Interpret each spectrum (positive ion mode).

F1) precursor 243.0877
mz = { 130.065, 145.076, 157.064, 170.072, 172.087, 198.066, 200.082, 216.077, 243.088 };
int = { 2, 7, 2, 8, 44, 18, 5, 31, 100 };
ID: lumichrome, C12H10N4O2, [M+H]+, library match (level 2). SMILES O=c1[nH]c(=O)[nH]c2nc3cc(C)c(C)cc3nc12. Energy setting: 27.5.
Peak formulas, by exact mass: m/z 130.065 C9H8N+; m/z 145.076 C9H9N2+ loss of C3H2N2O2; m/z 170.072 C10H8N3+ loss of C2H3NO2; m/z 172.087 C10H10N3+ loss of C2HNO2; m/z 198.066 C11H8N3O+ loss of CH3NO; m/z 200.082 C11H10N3O+ loss of HNCO; m/z 216.077 C11H10N3O2+ loss of HCN; m/z 243.088 precursor

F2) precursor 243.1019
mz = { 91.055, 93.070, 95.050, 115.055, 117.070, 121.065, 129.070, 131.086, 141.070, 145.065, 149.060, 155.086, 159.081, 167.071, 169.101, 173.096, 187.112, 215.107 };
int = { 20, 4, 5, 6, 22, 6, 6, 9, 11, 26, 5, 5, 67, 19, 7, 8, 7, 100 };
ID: The ion is C15H15O3+. (p = 0.98). Energy setting: 27.5.
Peak formulas, by exact mass: m/z 91.055 C7H7+; m/z 93.070 C7H9+; m/z 95.050 C6H7O+; m/z 115.055 C9H7+; m/z 117.070 C9H9+; m/z 121.065 C8H9O+; m/z 129.070 C10H9+; m/z 131.086 C10H11+; m/z 141.070 C11H9+; m/z 145.065 C10H9O+ loss of C5H6O2; m/z 149.060 C9H9O2+ loss of C6H6O; m/z 155.086 C12H11+ loss of C3H4O3; m/z 159.081 C11H11O+ loss of C4H4O2; m/z 167.071 C9H11O3+ loss of C6H4; m/z 169.101 C13H13+ loss of C2H2O3; m/z 173.096 C12H13O+ loss of C3H2O2; m/z 187.112 C13H15O+ loss of C2O2; m/z 215.107 C14H15O2+ loss of CO

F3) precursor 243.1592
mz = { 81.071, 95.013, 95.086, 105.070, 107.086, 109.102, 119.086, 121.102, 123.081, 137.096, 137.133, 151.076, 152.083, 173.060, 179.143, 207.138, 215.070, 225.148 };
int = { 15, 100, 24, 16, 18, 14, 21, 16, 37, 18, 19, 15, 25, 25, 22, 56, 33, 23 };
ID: Likely formula C13H22O4 ([M+H]+, ion C13H23O4+). (p = 0.84). Energy setting: 27.5.
Peak formulas, by exact mass: m/z 81.071 C6H9+; m/z 95.013 C5H3O2+; m/z 95.086 C7H11+; m/z 105.070 C8H9+; m/z 107.086 C8H11+; m/z 109.102 C8H13+; m/z 119.086 C9H11+; m/z 121.102 C9H13+; m/z 123.081 C8H11O+; m/z 137.096 C9H13O+; m/z 137.133 C10H17+; m/z 152.083 C9H12O2+•; m/z 179.143 C12H19O+ loss of CH2O2 + H2O; m/z 207.138 C13H19O2+ loss of 2 H2O; m/z 225.148 C13H21O3+ loss of H2O

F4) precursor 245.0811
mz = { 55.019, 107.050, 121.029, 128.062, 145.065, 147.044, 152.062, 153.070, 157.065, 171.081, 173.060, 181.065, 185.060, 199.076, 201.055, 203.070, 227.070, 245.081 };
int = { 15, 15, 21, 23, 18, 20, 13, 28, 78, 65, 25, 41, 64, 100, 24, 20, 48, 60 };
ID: The ion is C14H13O4+. (p = 1.00). Energy setting: 27.5.
Peak formulas, by exact mass: m/z 55.019 C3H3O+; m/z 107.050 C7H7O+; m/z 121.029 C7H5O2+; m/z 128.062 C10H8+•; m/z 145.065 C10H9O+; m/z 147.044 C9H7O2+ loss of C5H6O2; m/z 152.062 C12H8+•; m/z 153.070 C12H9+ loss of C2H4O4; m/z 157.065 C11H9O+ loss of C3H4O3; m/z 171.081 C12H11O+ loss of C2H2O3; m/z 173.060 C11H9O2+ loss of C3H4O2; m/z 181.065 C13H9O+ loss of CH2O2 + H2O; m/z 185.060 C12H9O2+ loss of C2H4O2; m/z 199.076 C13H11O2+ loss of CH2O2; m/z 201.055 C12H9O3+ loss of C2H4O; m/z 203.070 C12H11O3+ loss of C2H2O; m/z 227.070 C14H11O3+ loss of H2O; m/z 245.081 precursor

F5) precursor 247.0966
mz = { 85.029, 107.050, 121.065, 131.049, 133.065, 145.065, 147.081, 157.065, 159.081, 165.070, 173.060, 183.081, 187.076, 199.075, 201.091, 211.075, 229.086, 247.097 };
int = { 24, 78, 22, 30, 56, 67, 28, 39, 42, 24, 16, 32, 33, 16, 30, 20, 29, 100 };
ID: The ion is C14H15O4+. (p = 0.99). Energy setting: 27.5.
Peak formulas, by exact mass: m/z 85.029 C4H5O2+; m/z 107.050 C7H7O+; m/z 121.065 C8H9O+; m/z 131.049 C9H7O+; m/z 133.065 C9H9O+; m/z 145.065 C10H9O+; m/z 147.081 C10H11O+; m/z 157.065 C11H9O+ loss of C3H6O3; m/z 159.081 C11H11O+ loss of C3H4O3; m/z 165.070 C13H9+ loss of CH6O4; m/z 173.060 C11H9O2+ loss of C3H6O2; m/z 183.081 C13H11O+ loss of CH2O2 + H2O; m/z 187.076 C12H11O2+ loss of C2H4O2; m/z 199.075 C13H11O2+ loss of CH4O2; m/z 201.091 C13H13O2+ loss of CH2O2; m/z 211.075 C14H11O2+ loss of 2 H2O; m/z 229.086 C14H13O3+ loss of H2O; m/z 247.097 precursor

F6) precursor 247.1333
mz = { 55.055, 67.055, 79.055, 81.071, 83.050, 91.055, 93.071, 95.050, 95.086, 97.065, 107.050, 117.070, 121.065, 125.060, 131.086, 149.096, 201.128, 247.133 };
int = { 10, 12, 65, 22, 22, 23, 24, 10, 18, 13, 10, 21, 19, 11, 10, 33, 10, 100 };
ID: The ion is C15H19O3+. (p = 0.99). Energy setting: 27.5.
Peak formulas, by exact mass: m/z 55.055 C4H7+; m/z 67.055 C5H7+; m/z 79.055 C6H7+; m/z 81.071 C6H9+; m/z 83.050 C5H7O+; m/z 91.055 C7H7+; m/z 93.071 C7H9+; m/z 95.050 C6H7O+; m/z 95.086 C7H11+; m/z 97.065 C6H9O+; m/z 107.050 C7H7O+; m/z 117.070 C9H9+; m/z 121.065 C8H9O+; m/z 125.060 C7H9O2+; m/z 131.086 C10H11+; m/z 149.096 C10H13O+ loss of C5H6O2; m/z 201.128 C14H17O+ loss of CH2O2; m/z 247.133 precursor

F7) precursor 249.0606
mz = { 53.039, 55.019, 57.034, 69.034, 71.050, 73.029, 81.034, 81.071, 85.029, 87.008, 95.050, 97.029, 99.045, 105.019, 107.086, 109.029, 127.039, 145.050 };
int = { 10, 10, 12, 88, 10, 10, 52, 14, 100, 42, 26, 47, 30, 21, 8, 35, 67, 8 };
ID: The ion is C9H13O8+. (p = 0.99). Energy setting: 27.5.
Chance of each structure for C9H14O9 [M+H-H2O]+: O=C(O)CC(=O)OCC1OC(O)C(O)C(O)C1O 0.27; other 0.73
Peak formulas, by exact mass: m/z 53.039 C4H5+; m/z 55.019 C3H3O+; m/z 57.034 C3H5O+; m/z 69.034 C4H5O+; m/z 71.050 C4H7O+; m/z 73.029 C3H5O2+; m/z 81.034 C5H5O+; m/z 81.071 C6H9+; m/z 85.029 C4H5O2+; m/z 87.008 C3H3O3+; m/z 95.050 C6H7O+; m/z 97.029 C5H5O2+; m/z 99.045 C5H7O2+; m/z 105.019 C3H5O4+; m/z 109.029 C6H5O2+; m/z 127.039 C6H7O3+; m/z 145.050 C6H9O4+

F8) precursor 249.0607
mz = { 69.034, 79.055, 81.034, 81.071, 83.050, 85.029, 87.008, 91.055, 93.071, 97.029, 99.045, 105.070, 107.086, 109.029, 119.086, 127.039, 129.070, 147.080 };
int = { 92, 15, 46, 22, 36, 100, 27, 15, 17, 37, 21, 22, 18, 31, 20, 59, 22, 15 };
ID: The ion is C9H13O8+. (p = 0.99). Energy setting: 27.5.
Chance of each structure for C9H14O9 [M+H-H2O]+: O=C(O)CC(=O)OCC1OC(O)C(O)C(O)C1O 0.27; other 0.73
Peak formulas, by exact mass: m/z 69.034 C4H5O+; m/z 79.055 C6H7+; m/z 81.034 C5H5O+; m/z 81.071 C6H9+; m/z 83.050 C5H7O+; m/z 85.029 C4H5O2+; m/z 87.008 C3H3O3+; m/z 91.055 C7H7+; m/z 93.071 C7H9+; m/z 97.029 C5H5O2+; m/z 99.045 C5H7O2+; m/z 109.029 C6H5O2+; m/z 127.039 C6H7O3+

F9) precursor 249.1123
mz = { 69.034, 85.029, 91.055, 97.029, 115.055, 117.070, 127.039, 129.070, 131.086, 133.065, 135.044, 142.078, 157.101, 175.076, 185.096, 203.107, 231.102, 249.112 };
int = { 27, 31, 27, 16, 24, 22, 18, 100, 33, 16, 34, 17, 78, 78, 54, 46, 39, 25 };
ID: Likely formula C14H16O4 ([M+H]+, ion C14H17O4+). (p = 0.82). Energy setting: 27.5.
Peak formulas, by exact mass: m/z 69.034 C4H5O+; m/z 85.029 C4H5O2+; m/z 91.055 C7H7+; m/z 97.029 C5H5O2+; m/z 115.055 C9H7+; m/z 117.070 C9H9+; m/z 127.039 C6H7O3+; m/z 129.070 C10H9+; m/z 131.086 C10H11+; m/z 133.065 C9H9O+; m/z 135.044 C8H7O2+; m/z 142.078 C11H10+•; m/z 157.101 C12H13+ loss of C2H4O4; m/z 175.076 C11H11O2+ loss of C3H6O2; m/z 185.096 C13H13O+ loss of CH2O2 + H2O; m/z 203.107 C13H15O2+ loss of CH2O2; m/z 231.102 C14H15O3+ loss of H2O; m/z 249.112 precursor

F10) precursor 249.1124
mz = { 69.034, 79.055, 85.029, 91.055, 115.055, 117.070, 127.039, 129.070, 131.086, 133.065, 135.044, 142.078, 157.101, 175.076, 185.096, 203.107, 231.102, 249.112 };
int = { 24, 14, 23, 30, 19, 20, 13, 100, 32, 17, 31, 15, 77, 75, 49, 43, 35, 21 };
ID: Likely formula C14H16O4 ([M+H]+, ion C14H17O4+). (p = 0.82). Energy setting: 27.5.
Peak formulas, by exact mass: m/z 69.034 C4H5O+; m/z 79.055 C6H7+; m/z 85.029 C4H5O2+; m/z 91.055 C7H7+; m/z 115.055 C9H7+; m/z 117.070 C9H9+; m/z 127.039 C6H7O3+; m/z 129.070 C10H9+; m/z 131.086 C10H11+; m/z 133.065 C9H9O+; m/z 135.044 C8H7O2+; m/z 142.078 C11H10+•; m/z 157.101 C12H13+ loss of C2H4O4; m/z 175.076 C11H11O2+ loss of C3H6O2; m/z 185.096 C13H13O+ loss of CH2O2 + H2O; m/z 203.107 C13H15O2+ loss of CH2O2; m/z 231.102 C14H15O3+ loss of H2O; m/z 249.112 precursor

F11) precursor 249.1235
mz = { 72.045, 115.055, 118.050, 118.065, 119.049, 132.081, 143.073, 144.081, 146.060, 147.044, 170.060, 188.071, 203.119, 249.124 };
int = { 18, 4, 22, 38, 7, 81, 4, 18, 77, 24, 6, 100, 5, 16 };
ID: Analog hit: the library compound | CC(O)CNC(Cc1c[nH]c2ccccc12)C(=O)O | [M+H]+ | delta -14.0157 | -CH2. That gives C13H16N2O3 ([M+H]+). Reads as one CH2 fewer (demethylated form or lower homolog). Treat the relationship as a lead only. Energy setting: 27.5.
Peak formulas, by exact mass: m/z 72.045 C3H6NO+; m/z 118.050 C4H8NO3+; m/z 118.065 C8H8N+; m/z 132.081 C9H10N+; m/z 144.081 C10H10N+; m/z 146.060 C9H8NO+; m/z 170.060 C11H8NO+ loss of C2H9NO2; m/z 188.071 C11H10NO2+ loss of C2H7NO; m/z 203.119 C12H15N2O+ loss of CH2O2; m/z 249.124 precursor

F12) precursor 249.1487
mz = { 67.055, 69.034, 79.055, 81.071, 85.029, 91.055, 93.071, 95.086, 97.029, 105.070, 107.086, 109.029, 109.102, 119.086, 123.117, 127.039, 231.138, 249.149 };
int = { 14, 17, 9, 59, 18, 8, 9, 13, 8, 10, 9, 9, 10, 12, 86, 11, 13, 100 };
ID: The ion is C15H21O3+. (p = 1.00). Energy setting: 27.5.
Peak formulas, by exact mass: m/z 67.055 C5H7+; m/z 69.034 C4H5O+; m/z 79.055 C6H7+; m/z 81.071 C6H9+; m/z 85.029 C4H5O2+; m/z 91.055 C7H7+; m/z 93.071 C7H9+; m/z 95.086 C7H11+; m/z 97.029 C5H5O2+; m/z 105.070 C8H9+; m/z 107.086 C8H11+; m/z 109.029 C6H5O2+; m/z 109.102 C8H13+; m/z 119.086 C9H11+; m/z 123.117 C9H15+; m/z 127.039 C6H7O3+; m/z 231.138 C15H19O2+ loss of H2O; m/z 249.149 precursor

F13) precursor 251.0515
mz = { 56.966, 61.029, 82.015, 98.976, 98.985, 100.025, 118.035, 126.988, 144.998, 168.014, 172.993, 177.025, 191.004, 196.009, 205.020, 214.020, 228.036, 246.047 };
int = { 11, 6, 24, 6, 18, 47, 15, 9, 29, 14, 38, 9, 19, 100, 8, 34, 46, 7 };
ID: Not annotated. Energy setting: 27.5.

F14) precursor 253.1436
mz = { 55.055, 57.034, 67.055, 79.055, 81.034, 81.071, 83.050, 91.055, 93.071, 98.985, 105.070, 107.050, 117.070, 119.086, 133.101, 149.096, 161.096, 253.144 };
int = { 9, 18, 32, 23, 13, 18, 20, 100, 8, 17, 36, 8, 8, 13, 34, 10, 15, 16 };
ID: The ion is C14H21O4+. (p = 1.00). Energy setting: 27.5.
Peak formulas, by exact mass: m/z 55.055 C4H7+; m/z 57.034 C3H5O+; m/z 67.055 C5H7+; m/z 79.055 C6H7+; m/z 81.034 C5H5O+; m/z 81.071 C6H9+; m/z 83.050 C5H7O+; m/z 91.055 C7H7+; m/z 93.071 C7H9+; m/z 105.070 C8H9+; m/z 107.050 C7H7O+; m/z 117.070 C9H9+; m/z 119.086 C9H11+; m/z 133.101 C10H13+; m/z 149.096 C10H13O+; m/z 161.096 C11H13O+ loss of C3H8O3; m/z 253.144 precursor

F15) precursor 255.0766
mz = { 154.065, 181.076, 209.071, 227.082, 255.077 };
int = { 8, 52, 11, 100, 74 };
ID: Likely formula C14H10N2O3 ([M+H]+, ion C14H11N2O3+). (p = 0.99). Energy setting: 27.5.
Chance of each structure for C14H10N2O3 [M+H]+: 9H-Pyrido(3,4-b)indole-3-carboxylic acid, 1-acetyl-, CC(=O)c1nc(C(=O)O)cc2c1[nH]c1ccccc12 0.15; O=C(O)c1cc2c([nH]c3ccccc32)c(C=CO)n1 (in silico) 0.10; other 0.75
Peak formulas, by exact mass: m/z 154.065 C11H8N+; m/z 181.076 C12H9N2+ loss of C2H2O3; m/z 209.071 C13H9N2O+ loss of CH2O2; m/z 227.082 C13H11N2O2+ loss of CO; m/z 255.077 precursor

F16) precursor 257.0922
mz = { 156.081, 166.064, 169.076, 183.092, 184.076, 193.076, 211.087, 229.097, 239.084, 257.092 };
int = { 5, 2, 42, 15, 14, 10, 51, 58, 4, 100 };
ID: Likely formula C14H12N2O3 ([M+H]+, ion C14H13N2O3+). (p = 0.96). Energy setting: 27.5.
Chance of each structure for C14H12N2O3 [M+H]+: dichotomine A, CC(O)c1nc(C(=O)O)cc2c1[nH]c1ccccc12 0.28; other 0.72
Peak formulas, by exact mass: m/z 156.081 C11H10N+; m/z 169.076 C11H9N2+ loss of C3H4O3; m/z 183.092 C12H11N2+ loss of C2H2O3; m/z 184.076 C12H10NO+ loss of C2H3NO2; m/z 193.076 C13H9N2+ loss of CH2O2 + H2O; m/z 211.087 C13H11N2O+ loss of CH2O2; m/z 229.097 C13H13N2O2+ loss of CO; m/z 257.092 precursor

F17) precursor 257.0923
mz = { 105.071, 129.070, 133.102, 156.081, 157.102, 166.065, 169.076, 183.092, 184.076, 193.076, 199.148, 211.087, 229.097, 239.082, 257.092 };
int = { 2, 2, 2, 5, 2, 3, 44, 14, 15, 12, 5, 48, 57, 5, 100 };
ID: Likely formula C14H12N2O3 ([M+H]+, ion C14H13N2O3+). (p = 0.96). Energy setting: 27.5.
Chance of each structure for C14H12N2O3 [M+H]+: dichotomine A, CC(O)c1nc(C(=O)O)cc2c1[nH]c1ccccc12 0.28; other 0.72
Peak formulas, by exact mass: m/z 105.071 C8H9+; m/z 129.070 C10H9+; m/z 156.081 C11H10N+; m/z 157.102 C12H13+ loss of C2N2O3; m/z 166.065 C12H8N+ loss of C2H5NO3; m/z 169.076 C11H9N2+ loss of C3H4O3; m/z 183.092 C12H11N2+ loss of C2H2O3; m/z 184.076 C12H10NO+ loss of C2H3NO2; m/z 193.076 C13H9N2+ loss of CH2O2 + H2O; m/z 211.087 C13H11N2O+ loss of CH2O2; m/z 229.097 C13H13N2O2+ loss of CO; m/z 239.082 C14H11N2O2+ loss of H2O; m/z 257.092 precursor

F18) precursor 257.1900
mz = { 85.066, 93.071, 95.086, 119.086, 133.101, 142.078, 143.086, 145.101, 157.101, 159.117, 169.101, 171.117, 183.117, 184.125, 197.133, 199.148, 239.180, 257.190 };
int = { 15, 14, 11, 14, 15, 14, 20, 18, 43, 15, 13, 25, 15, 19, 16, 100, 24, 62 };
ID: The ion is C18H25O+. (p = 0.99). Energy setting: 27.5.
Chance of each structure for C18H26O2 [M+H-H2O]+: CC(=O)C=CC=C(C)C=CC1=C(C)C(O)CCC1(C)C 0.22; CC(=O)C=CC=C(C)C=CC1=C(C)CCC(O)C1(C)C (in silico) 0.05; CC(=O)C=CC=C(C)C=CC1C(C)=CC(O)CC1(C)C 0.03; other 0.70
Peak formulas, by exact mass: m/z 85.066 C5H9O+; m/z 93.071 C7H9+; m/z 95.086 C7H11+; m/z 119.086 C9H11+; m/z 133.101 C10H13+; m/z 142.078 C11H10+•; m/z 143.086 C11H11+; m/z 145.101 C11H13+; m/z 157.101 C12H13+; m/z 159.117 C12H15+ loss of C6H10O; m/z 169.101 C13H13+ loss of C5H12O; m/z 171.117 C13H15+ loss of C5H10O; m/z 183.117 C14H15+ loss of C4H10O; m/z 184.125 C14H16+•; m/z 197.133 C15H17+ loss of C3H8O; m/z 199.148 C15H19+ loss of C3H6O; m/z 239.180 C18H23+ loss of H2O; m/z 257.190 precursor

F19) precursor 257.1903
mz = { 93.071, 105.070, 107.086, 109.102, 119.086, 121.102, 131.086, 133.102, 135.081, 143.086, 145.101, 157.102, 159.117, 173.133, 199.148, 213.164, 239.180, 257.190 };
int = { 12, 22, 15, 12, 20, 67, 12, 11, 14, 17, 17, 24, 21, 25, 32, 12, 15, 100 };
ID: The ion is C18H25O+. (p = 1.00). Energy setting: 27.5.
Peak formulas, by exact mass: m/z 93.071 C7H9+; m/z 105.070 C8H9+; m/z 107.086 C8H11+; m/z 109.102 C8H13+; m/z 119.086 C9H11+; m/z 121.102 C9H13+; m/z 131.086 C10H11+; m/z 133.102 C10H13+; m/z 135.081 C9H11O+; m/z 143.086 C11H11+; m/z 145.101 C11H13+; m/z 157.102 C12H13+; m/z 159.117 C12H15+ loss of C6H10O; m/z 173.133 C13H17+ loss of C5H8O; m/z 199.148 C15H19+ loss of C3H6O; m/z 213.164 C16H21+ loss of C2H4O; m/z 239.180 C18H23+ loss of H2O; m/z 257.190 precursor

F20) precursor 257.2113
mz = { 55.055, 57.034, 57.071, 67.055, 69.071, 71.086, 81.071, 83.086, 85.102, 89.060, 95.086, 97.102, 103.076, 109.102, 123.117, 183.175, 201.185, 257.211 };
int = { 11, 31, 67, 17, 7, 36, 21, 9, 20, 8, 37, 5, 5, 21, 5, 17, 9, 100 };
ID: [M+H-H2O]+ of MG 12:0, C15H30O4; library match, given at the level the spectrum supports. Energy setting: 27.5.
Peak formulas, by exact mass: m/z 55.055 C4H7+; m/z 57.034 C3H5O+; m/z 57.071 C4H9+; m/z 67.055 C5H7+; m/z 69.071 C5H9+; m/z 71.086 C5H11+; m/z 81.071 C6H9+; m/z 83.086 C6H11+; m/z 85.102 C6H13+; m/z 95.086 C7H11+; m/z 97.102 C7H13+; m/z 103.076 C5H11O2+; m/z 109.102 C8H13+; m/z 123.117 C9H15+; m/z 183.175 C12H23O+ loss of C3H6O2; m/z 201.185 C12H25O2+ loss of C3H4O; m/z 257.211 precursor

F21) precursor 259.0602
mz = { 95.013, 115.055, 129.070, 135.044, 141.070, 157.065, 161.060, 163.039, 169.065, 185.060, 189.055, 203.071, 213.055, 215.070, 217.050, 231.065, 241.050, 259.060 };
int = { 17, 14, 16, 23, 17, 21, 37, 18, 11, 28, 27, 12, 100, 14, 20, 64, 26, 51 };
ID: Likely formula C14H10O5 ([M+H]+, ion C14H11O5+). (p = 0.85). Energy setting: 27.5.
Peak formulas, by exact mass: m/z 95.013 C5H3O2+; m/z 115.055 C9H7+; m/z 129.070 C10H9+; m/z 135.044 C8H7O2+; m/z 141.070 C11H9+; m/z 157.065 C11H9O+; m/z 161.060 C10H9O2+ loss of C4H2O3; m/z 163.039 C9H7O3+ loss of C5H4O2; m/z 169.065 C12H9O+ loss of C2H2O4; m/z 185.060 C12H9O2+ loss of C2H2O3; m/z 189.055 C11H9O3+ loss of C3H2O2; m/z 203.071 C12H11O3+ loss of C2O2; m/z 213.055 C13H9O3+ loss of CH2O2; m/z 215.070 C13H11O3+ loss of CO2; m/z 217.050 C12H9O4+ loss of C2H2O; m/z 231.065 C13H11O4+ loss of CO; m/z 241.050 C14H9O4+ loss of H2O; m/z 259.060 precursor

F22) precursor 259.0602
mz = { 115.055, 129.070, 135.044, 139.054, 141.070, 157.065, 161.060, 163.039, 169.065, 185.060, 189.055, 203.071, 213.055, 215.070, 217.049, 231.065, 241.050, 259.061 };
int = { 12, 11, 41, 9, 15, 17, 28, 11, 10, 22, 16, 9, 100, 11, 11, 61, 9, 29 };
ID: Likely formula C14H10O5 ([M+H]+, ion C14H11O5+). (p = 0.85). Energy setting: 27.5.
Peak formulas, by exact mass: m/z 115.055 C9H7+; m/z 129.070 C10H9+; m/z 135.044 C8H7O2+; m/z 139.054 C11H7+; m/z 141.070 C11H9+; m/z 157.065 C11H9O+; m/z 161.060 C10H9O2+ loss of C4H2O3; m/z 163.039 C9H7O3+ loss of C5H4O2; m/z 169.065 C12H9O+ loss of C2H2O4; m/z 185.060 C12H9O2+ loss of C2H2O3; m/z 189.055 C11H9O3+ loss of C3H2O2; m/z 203.071 C12H11O3+ loss of C2O2; m/z 213.055 C13H9O3+ loss of CH2O2; m/z 215.070 C13H11O3+ loss of CO2; m/z 217.049 C12H9O4+ loss of C2H2O; m/z 231.065 C13H11O4+ loss of CO; m/z 241.050 C14H9O4+ loss of H2O; m/z 259.061 precursor

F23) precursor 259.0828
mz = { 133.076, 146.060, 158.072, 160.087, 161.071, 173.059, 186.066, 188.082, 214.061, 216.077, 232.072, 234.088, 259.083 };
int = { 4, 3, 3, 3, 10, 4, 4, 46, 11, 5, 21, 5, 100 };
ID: Likely formula C12H10N4O3 ([M+H]+, ion C12H11N4O3+). (p = 0.96). Energy setting: 27.5.
Chance of each structure for C12H10N4O3 [M+H]+: 8-methoxy-7-methyl-1H-benzo[g]pteridine-2,4-dione, COc1cc2nc3[nH]c(=O)[nH]c(=O)c3nc2cc1C 0.12; Cc1cc2[nH]c3nc(=O)[nH]c(=O)c-3nc2c(O)c1C (in silico) 0.07; other 0.81
Peak formulas, by exact mass: m/z 133.076 C8H9N2+; m/z 146.060 C9H8NO+; m/z 158.072 C9H8N3+; m/z 160.087 C9H10N3+ loss of C3HNO3; m/z 161.071 C9H9N2O+ loss of C3H2N2O2; m/z 186.066 C10H8N3O+ loss of C2H3NO2; m/z 188.082 C10H10N3O+ loss of C2HNO2; m/z 214.061 C11H8N3O2+ loss of CH3NO; m/z 216.077 C11H10N3O2+ loss of HNCO; m/z 232.072 C11H10N3O3+ loss of HCN; m/z 259.083 precursor

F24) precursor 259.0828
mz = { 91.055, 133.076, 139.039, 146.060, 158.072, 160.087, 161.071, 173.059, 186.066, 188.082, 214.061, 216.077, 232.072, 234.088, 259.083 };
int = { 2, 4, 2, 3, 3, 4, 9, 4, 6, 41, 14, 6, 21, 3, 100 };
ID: Likely formula C12H10N4O3 ([M+H]+, ion C12H11N4O3+). (p = 0.96). Energy setting: 27.5.
Chance of each structure for C12H10N4O3 [M+H]+: 8-methoxy-7-methyl-1H-benzo[g]pteridine-2,4-dione, COc1cc2nc3[nH]c(=O)[nH]c(=O)c3nc2cc1C 0.12; Cc1cc2[nH]c3nc(=O)[nH]c(=O)c-3nc2c(O)c1C (in silico) 0.07; other 0.81
Peak formulas, by exact mass: m/z 91.055 C7H7+; m/z 133.076 C8H9N2+; m/z 139.039 C7H7O3+; m/z 146.060 C9H8NO+; m/z 158.072 C9H8N3+; m/z 160.087 C9H10N3+ loss of C3HNO3; m/z 161.071 C9H9N2O+ loss of C3H2N2O2; m/z 186.066 C10H8N3O+ loss of C2H3NO2; m/z 188.082 C10H10N3O+ loss of C2HNO2; m/z 214.061 C11H8N3O2+ loss of CH3NO; m/z 216.077 C11H10N3O2+ loss of HNCO; m/z 232.072 C11H10N3O3+ loss of HCN; m/z 259.083 precursor

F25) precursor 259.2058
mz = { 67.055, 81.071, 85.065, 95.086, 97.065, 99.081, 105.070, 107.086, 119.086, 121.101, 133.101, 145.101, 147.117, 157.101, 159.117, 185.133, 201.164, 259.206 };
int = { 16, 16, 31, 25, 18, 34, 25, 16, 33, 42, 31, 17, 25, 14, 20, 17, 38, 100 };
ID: The ion is C18H27O+. (p = 1.00). Energy setting: 27.5.
Peak formulas, by exact mass: m/z 67.055 C5H7+; m/z 81.071 C6H9+; m/z 85.065 C5H9O+; m/z 95.086 C7H11+; m/z 97.065 C6H9O+; m/z 99.081 C6H11O+; m/z 105.070 C8H9+; m/z 107.086 C8H11+; m/z 119.086 C9H11+; m/z 121.101 C9H13+; m/z 133.101 C10H13+; m/z 145.101 C11H13+; m/z 147.117 C11H15+; m/z 157.101 C12H13+; m/z 159.117 C12H15+; m/z 185.133 C14H17+ loss of C4H10O; m/z 201.164 C15H21+ loss of C3H6O; m/z 259.206 precursor

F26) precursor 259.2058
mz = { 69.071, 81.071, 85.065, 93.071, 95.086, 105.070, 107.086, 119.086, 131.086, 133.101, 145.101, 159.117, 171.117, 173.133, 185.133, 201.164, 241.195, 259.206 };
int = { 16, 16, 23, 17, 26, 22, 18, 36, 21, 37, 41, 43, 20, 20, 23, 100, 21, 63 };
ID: The ion is C18H27O+. (p = 1.00). Energy setting: 27.5.
Peak formulas, by exact mass: m/z 69.071 C5H9+; m/z 81.071 C6H9+; m/z 85.065 C5H9O+; m/z 93.071 C7H9+; m/z 95.086 C7H11+; m/z 105.070 C8H9+; m/z 107.086 C8H11+; m/z 119.086 C9H11+; m/z 131.086 C10H11+; m/z 133.101 C10H13+; m/z 145.101 C11H13+; m/z 159.117 C12H15+; m/z 171.117 C13H15+ loss of C5H12O; m/z 173.133 C13H17+ loss of C5H10O; m/z 185.133 C14H17+ loss of C4H10O; m/z 201.164 C15H21+ loss of C3H6O; m/z 241.195 C18H25+ loss of H2O; m/z 259.206 precursor

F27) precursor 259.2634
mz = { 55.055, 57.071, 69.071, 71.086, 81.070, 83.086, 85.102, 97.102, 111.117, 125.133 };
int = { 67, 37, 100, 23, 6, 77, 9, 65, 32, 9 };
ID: Likely formula C16H34O2 ([M+H]+, ion C16H35O2+). (p = 0.98). Energy setting: 27.5.
Peak formulas, by exact mass: m/z 55.055 C4H7+; m/z 57.071 C4H9+; m/z 69.071 C5H9+; m/z 71.086 C5H11+; m/z 81.070 C6H9+; m/z 83.086 C6H11+; m/z 85.102 C6H13+; m/z 97.102 C7H13+; m/z 111.117 C8H15+; m/z 125.133 C9H17+

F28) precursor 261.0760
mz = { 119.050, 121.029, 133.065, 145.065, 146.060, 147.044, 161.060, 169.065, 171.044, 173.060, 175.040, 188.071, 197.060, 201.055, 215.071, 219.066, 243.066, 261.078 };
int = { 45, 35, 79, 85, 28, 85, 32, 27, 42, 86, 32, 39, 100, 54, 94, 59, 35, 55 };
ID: The ion is C14H13O5+. (p = 0.99). Energy setting: 27.5.
Peak formulas, by exact mass: m/z 119.050 C8H7O+; m/z 121.029 C7H5O2+; m/z 133.065 C9H9O+; m/z 145.065 C10H9O+; m/z 147.044 C9H7O2+; m/z 161.060 C10H9O2+; m/z 169.065 C12H9O+ loss of C2H4O4; m/z 171.044 C11H7O2+ loss of C3H6O3; m/z 173.060 C11H9O2+ loss of C3H4O3; m/z 175.040 C10H7O3+ loss of C4H6O2; m/z 197.060 C13H9O2+ loss of CH2O2 + H2O; m/z 201.055 C12H9O3+ loss of C2H4O2; m/z 215.071 C13H11O3+ loss of CH2O2; m/z 219.066 C12H11O4+ loss of C2H2O; m/z 243.066 C14H11O4+ loss of H2O; m/z 261.078 precursor

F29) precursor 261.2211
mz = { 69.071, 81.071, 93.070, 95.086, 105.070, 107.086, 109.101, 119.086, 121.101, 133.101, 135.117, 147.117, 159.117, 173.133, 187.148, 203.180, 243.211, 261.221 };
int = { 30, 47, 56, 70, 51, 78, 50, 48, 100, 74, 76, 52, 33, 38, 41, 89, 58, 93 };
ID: The ion is C18H29O+. Class: Fatty Acyls. (p = 1.00). Energy setting: 27.5.
Peak formulas, by exact mass: m/z 69.071 C5H9+; m/z 81.071 C6H9+; m/z 93.070 C7H9+; m/z 95.086 C7H11+; m/z 105.070 C8H9+; m/z 107.086 C8H11+; m/z 109.101 C8H13+; m/z 119.086 C9H11+; m/z 121.101 C9H13+; m/z 133.101 C10H13+; m/z 135.117 C10H15+; m/z 147.117 C11H15+; m/z 159.117 C12H15+; m/z 173.133 C13H17+ loss of C5H12O; m/z 187.148 C14H19+ loss of C4H10O; m/z 203.180 C15H23+ loss of C3H6O; m/z 243.211 C18H27+ loss of H2O; m/z 261.221 precursor

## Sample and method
Species named by the depositors: Nephrolepis auriculata
Instrument: Q Exactive
Study: Reference metabolome of Nephrolepis auriculata, several tissues, redundant spectra removed
